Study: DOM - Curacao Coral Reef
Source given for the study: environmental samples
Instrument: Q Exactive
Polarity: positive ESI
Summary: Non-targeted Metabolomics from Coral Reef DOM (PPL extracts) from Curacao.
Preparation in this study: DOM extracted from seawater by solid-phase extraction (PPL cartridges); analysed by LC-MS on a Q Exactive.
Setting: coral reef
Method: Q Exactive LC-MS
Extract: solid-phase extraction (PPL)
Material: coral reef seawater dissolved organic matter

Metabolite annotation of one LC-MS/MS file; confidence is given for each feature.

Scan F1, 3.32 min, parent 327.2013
87.044 26 / 89.060 999 "C4H9O2+" / 107.070 24 / 133.086 574 "C6H13O3+" / 177.112 104 "C8H17O4+" / 327.203 72 "C14H31O8+ (precursor)"
Call: Ion formula C14H31O8+; adduct and structure open.

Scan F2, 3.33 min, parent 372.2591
87.044 34 / 89.060 999 "C4H9O2+" / 133.086 944 "C6H13O3+" / 177.112 226 "C8H17O4+" / 221.138 47 / 239.149 49 "C10H23O6+" / 283.175 52 "C12H27O7+ (C4H11NO lost)" / 327.201 829 "C14H31O8+ (C2H7N lost)" / 372.258 106 "C16H38NO8+ (precursor)"
Call: Likely formula C16H34O8 ([M+NH4]+, ion C16H38NO8+). Class: Organooxygen compounds.
Ranked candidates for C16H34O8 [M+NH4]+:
- CCOCCOCCOCCOCCOCCOCCOCCO, p=20%
- not listed, p=80%

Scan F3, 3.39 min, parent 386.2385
87.044 274 "C4H7O2+" / 89.060 621 "C4H9O2+" / 103.039 999 "C4H7O3+" / 103.075 51 "C5H11O2+" / 107.070 59 "C4H11O3+" / 119.071 50 "C5H11O3+" / 131.070 185 "C6H11O3+" / 133.086 566 "C6H13O3+" / 147.065 150 "C6H11O4+" / 163.096 55 "C7H15O4+" / 175.096 82 "C8H15O4+" / 177.112 106 "C8H17O4+" / 191.091 75 "C8H15O5+" / 207.122 106 "C9H19O5+" / 219.122 56 / 221.138 52 "C10H21O5+" / 235.118 136 / 295.175 99 "C13H27O7+ (C3H9NO2 lost)" / 313.184 50 / 323.169 51 / 341.181 684 "C14H29O9+ (C2H7N lost)" / 386.238 105 "C16H36NO9+ (precursor)"
Call: Likely formula C16H32O9 ([M+NH4]+, ion C16H36NO9+).
Ranked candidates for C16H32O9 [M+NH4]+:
- CCOC(=O)COCCOCCOCCOCCOCCOCCO, p=14%
- not listed, p=86%

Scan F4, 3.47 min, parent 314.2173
87.044 25 / 88.022 29 / 89.060 999 "C4H9O2+" / 103.075 78 "C5H11O2+" / 131.070 20 / 133.086 695 "C6H13O3+" / 147.102 99 "C7H15O3+" / 151.096 42 "C6H15O4+" / 177.112 94 / 191.128 50 / 195.122 101 "C8H19O5+" / 297.191 329 "C13H29O7+ (NH3 lost)"
Call: Likely formula C13H28O7 ([M+NH4]+, ion C13H32NO7+). Class: Organooxygen compounds.
Ranked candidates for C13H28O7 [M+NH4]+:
- hexaethylene glycol monomethyl ether, COCCOCCOCCOCCOCCOCCO, p=30%
- OCCCOCCOCCOCCOCCOCCO, p=25%
- CC(O)COCCOCCOCCOCCOCCO, p=7%
- not listed, p=38%

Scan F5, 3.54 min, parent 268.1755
87.044 999 "C4H7O2+" / 89.060 963 "C4H9O2+" / 103.075 201 "C5H11O2+" / 107.070 20 / 131.070 788 "C6H11O3+" / 133.086 393 "C6H13O3+" / 163.097 52 "C7H15O4+" / 165.112 120 "C7H17O4+" / 175.096 400 "C8H15O4+ (C3H11NO2 lost)" / 177.112 265 "C8H17O4+ (C3H9NO2 lost)" / 239.149 76 "C10H23O6+ (CH3N lost)" / 251.149 239 "C11H23O6+ (NH3 lost)" / 268.174 170 "C11H26NO6+ (precursor)"
Call: Likely formula C11H22O6 ([M+NH4]+, ion C11H26NO6+).
Ranked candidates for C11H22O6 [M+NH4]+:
- COCCOCCOCCOCCOCC=O, p=22%
- methyl 3-[2-[2-(2-methoxyethoxy)ethoxy]ethoxy]propanoate, COCCOCCOCCOCCC(=O)OC, p=14%
- not listed, p=64%

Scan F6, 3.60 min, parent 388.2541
87.044 37 / 89.060 999 "C4H9O2+ (*CCOCCO)" / 133.086 659 "C6H13O3+ (*CCOCCOCCO)" / 177.112 190 "C8H17O4+ (*CCOCCOCCOCCO)" / 221.138 25 / 283.175 32 / 327.201 27 / 371.227 228 "C16H35O9+ (NH3 lost)"
Call: [M+NH4]+ of C16H34O9: Octaethylene glycol, OCCOCCOCCOCCOCCOCCOCCOCCO. Class: Organooxygen compounds.
Ranked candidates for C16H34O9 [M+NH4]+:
- Octaethylene glycol, OCCOCCOCCOCCOCCOCCOCCOCCO, p=91%
- not listed, p=9%

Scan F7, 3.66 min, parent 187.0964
81.070 187 "C6H9+" / 83.049 169 "C5H7O+" / 90.948 308 / 95.085 469 "C7H11+ (C2H4O4 lost)" / 101.060 412 "C5H9O2+ (C4H6O2 lost)" / 105.070 164 "C8H9+ (CH6O4 lost)" / 105.935 284 / 109.065 144 "C7H9O+ (C2H6O3 lost)" / 111.044 656 "C6H7O2+ (C3H8O2 lost)" / 123.080 999 "C8H11O+ (CH2O2 + H2O lost)" / 123.945 303 / 128.951 417 / 129.054 355 "C6H9O3+ (C3H6O lost)" / 135.945 154 / 137.096 136 / 141.091 354 "C8H13O2+ (CH2O2 lost)" / 146.961 285 / 151.075 282 "C9H11O2+ (2 H2O lost)" / 163.940 676 / 169.086 251 "C9H13O3+ (H2O lost)" / 181.950 478 / 187.098 473 "C9H15O4+ (precursor)"
Call: Ion formula C9H15O4+; adduct and structure open.

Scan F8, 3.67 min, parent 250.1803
91.054 429 "C7H7+" / 158.117 199 "C8H16NO2+ (C7H8 lost)" / 191.070 30 / 203.939 35 / 208.944 43 / 223.094 13 / 226.926 16 / 226.954 44 / 232.169 20 "C15H22NO+ (H2O lost)" / 250.180 999 "C15H24NO2+ (precursor)"
Call: Ion formula C15H24NO2+; adduct and structure open.
Ranked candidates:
- C[N+](C)(CCCCCC(=O)O)Cc1ccccc1 as [M]+ (in silico), p=9%
- CCOC(=O)C[N+](CC)(CC)Cc1ccccc1 as [M]+ (in silico), p=4%
- 1-phenylmethoxy-3-piperidin-1-ylpropan-2-ol, OC(COCc1ccccc1)CN1CCCCC1 as [M+H]+, p=4%
- not listed, p=83%

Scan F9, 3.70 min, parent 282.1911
89.023 107 "C3H5O3+" / 89.060 119 "C4H9O2+" / 115.075 999 "C6H11O2+" / 133.086 63 "C6H13O3+" / 159.102 146 / 247.154 65 "C12H23O5+ (H2O + NH3 lost)"
Call: Likely formula C12H24O6 ([M+NH4]+, ion C12H28NO6+).
Ranked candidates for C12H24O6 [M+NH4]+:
- 2-[2-[2-(2-hydroxyethoxy)ethoxy]ethoxy]ethyl butanoate, CCCC(=O)OCCOCCOCCOCCO, p=26%
- CC(=O)CCOCCOCCOCCOCCO, p=13%
- CC(C)C(=O)OCCOCCOCCOCCO, p=13%
- not listed, p=48%

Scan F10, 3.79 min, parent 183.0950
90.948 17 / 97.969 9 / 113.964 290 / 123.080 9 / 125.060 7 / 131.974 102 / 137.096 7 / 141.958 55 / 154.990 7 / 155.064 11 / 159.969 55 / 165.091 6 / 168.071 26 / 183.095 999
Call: Unknown.

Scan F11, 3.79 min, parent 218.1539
88.022 9 / 99.044 6 / 118.065 201 "C8H8N+" / 128.951 9 / 133.088 7 / 144.081 205 "C10H10N+ (C4H10O lost)" / 160.112 7 / 162.092 7 / 165.091 6 / 176.972 17 / 183.101 21 / 200.143 224 "C14H18N+ (H2O lost)" / 218.153 999 "C14H20NO+ (precursor)"
Call: Likely formula C14H19NO ([M+H]+, ion C14H20NO+).
Ranked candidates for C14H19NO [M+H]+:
- 5-(1H-indol-3-yl)-2-methylpentan-2-ol, CC(C)(O)CCCc1c[nH]c2ccccc12, p=10%
- 1-(2,3-dihydro-1H-indol-2-yl)-3-methylpentan-1-one, CCC(C)CC(=O)C1Cc2ccccc2N1, p=5%
- not listed, p=85%

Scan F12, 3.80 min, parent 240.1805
89.060 69 "C4H9O2+" / 103.075 999 "C5H11O2+" / 112.112 200 / 124.074 49 / 147.102 179 "C7H15O3+ (C3H11NO2 lost)" / 194.063 54 / 195.123 129 "C8H19O5+ (C2H7N lost)" / 222.186 54 / 223.154 149 "C10H23O5+ (NH3 lost)"
Call: Ion formula C10H26NO5+; adduct and structure open. Class: Organooxygen compounds.

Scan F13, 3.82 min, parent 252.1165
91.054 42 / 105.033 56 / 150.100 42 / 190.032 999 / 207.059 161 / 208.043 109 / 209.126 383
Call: Not annotated.

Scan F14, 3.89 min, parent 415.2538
87.044 61 "C4H7O2+" / 89.060 999 "C4H9O2+ (*CCOCCO)" / 133.086 462 "C6H13O3+ (*CCOCCOCCO)" / 177.112 168 "C8H17O4+ (*CCOCCOCCOCCO)" / 262.929 57
Call: [M+H]+ of C18H38O10: Nonaethylene glycol, OCCOCCOCCOCCOCCOCCOCCOCCOCCO. Class: Organooxygen compounds.
Ranked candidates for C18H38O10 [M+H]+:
- Nonaethylene glycol, OCCOCCOCCOCCOCCOCCOCCOCCOCCO, p=92%
- not listed, p=8%

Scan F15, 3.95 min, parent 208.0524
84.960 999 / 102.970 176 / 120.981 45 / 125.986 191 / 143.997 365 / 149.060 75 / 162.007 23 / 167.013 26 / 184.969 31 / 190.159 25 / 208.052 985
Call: Not annotated.

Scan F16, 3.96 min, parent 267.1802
79.054 45 "C6H7+" / 81.070 127 "C6H9+" / 85.028 66 "C4H5O2+" / 85.065 134 "C5H9O+" / 89.060 63 "C4H9O2+" / 93.070 51 "C7H9+" / 95.085 40 "C7H11+" / 99.044 43 "C5H7O2+" / 99.080 59 "C6H11O+" / 103.075 39 / 107.086 54 "C8H11+" / 109.065 106 "C7H9O+" / 111.044 46 "C6H7O2+" / 111.080 150 "C7H11O+" / 117.091 137 "C6H13O2+" / 125.096 60 "C8H13O+" / 127.075 999 "C7H11O2+" / 129.091 41 "C7H13O2+" / 133.086 37 / 153.091 254 "C9H13O2+" / 171.101 144 "C9H15O3+ (C3H12O3 lost)" / 213.149 68 "C12H21O3+ (3 H2O lost)"
Call: Ion formula C12H27O6+; adduct and structure open.

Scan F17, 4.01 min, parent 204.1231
79.054 72 "C6H7+" / 81.070 179 "C6H9+" / 95.085 210 "C7H11+" / 101.023 26 / 105.070 73 "C8H9+ (CH9NO4 lost)" / 123.080 999 "C8H11O+ (CH7NO3 lost)" / 141.091 364 "C8H13O2+ (CH5NO2 lost)" / 151.075 298 "C9H11O2+ (2 H2O + NH3 lost)" / 169.086 345 "C9H13O3+ (H2O + NH3 lost)" / 187.096 744 "C9H15O4+ (NH3 lost)"
Call: Ion formula C9H18NO4+; adduct and structure open.

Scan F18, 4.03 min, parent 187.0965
79.054 134 "C6H7+" / 81.070 247 "C6H9+" / 90.948 28 / 95.085 387 "C7H11+ (C2H4O4 lost)" / 105.070 122 "C8H9+ (CH6O4 lost)" / 105.935 27 / 123.080 999 "C8H11O+ (CH2O2 + H2O lost)" / 123.945 32 / 128.951 28 / 141.091 166 "C8H13O2+ (CH2O2 lost)" / 146.961 28 / 151.075 200 "C9H11O2+ (2 H2O lost)" / 163.940 65 / 169.086 95 "C9H13O3+ (H2O lost)" / 181.951 40 / 187.097 98 "C9H15O4+ (precursor)"
Call: Ion formula C9H15O4+; adduct and structure open.

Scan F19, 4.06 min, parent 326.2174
87.044 46 "C4H7O2+" / 89.060 485 "C4H9O2+" / 115.075 999 "C6H11O2+" / 133.086 346 "C6H13O3+" / 159.102 66 "C8H15O3+" / 177.112 70 "C8H17O4+" / 182.117 21 / 309.186 39 / 326.217 196 "C14H32NO7+ (precursor)"
Call: Likely formula C14H28O7 ([M+NH4]+, ion C14H32NO7+).
Ranked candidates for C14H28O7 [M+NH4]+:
- CC(=O)CCOCCOCCOCCOCCOCCO, p=41%
- C=COCCOCCOCCOCCOCCOCCO, p=26%
- CCCC(=O)OCCOCCOCCOCCOCCO, p=3%
- not listed, p=30%

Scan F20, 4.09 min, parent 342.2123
87.044 999 "C4H7O2+" / 89.060 179 "C4H9O2+" / 103.039 652 "C4H7O3+" / 103.076 31 / 133.086 94 "C6H13O3+" / 139.962 32 / 147.065 91 "C6H11O4+" / 163.096 38 / 229.002 45 / 325.185 72 "C14H29O8+ (NH3 lost)"
Call: Likely formula C14H28O8 ([M+NH4]+, ion C14H32NO8+).
Ranked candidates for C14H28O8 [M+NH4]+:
- COCCOCCOCCOCCOCCOCC(=O)OC, p=19%
- formylmethyl hexaethylene glycol, O=CCOCCOCCOCCOCCOCCOCCO, p=4%
- COC(=O)CCOCCOCCOCCOCCOCCO, p=4%
- not listed, p=73%
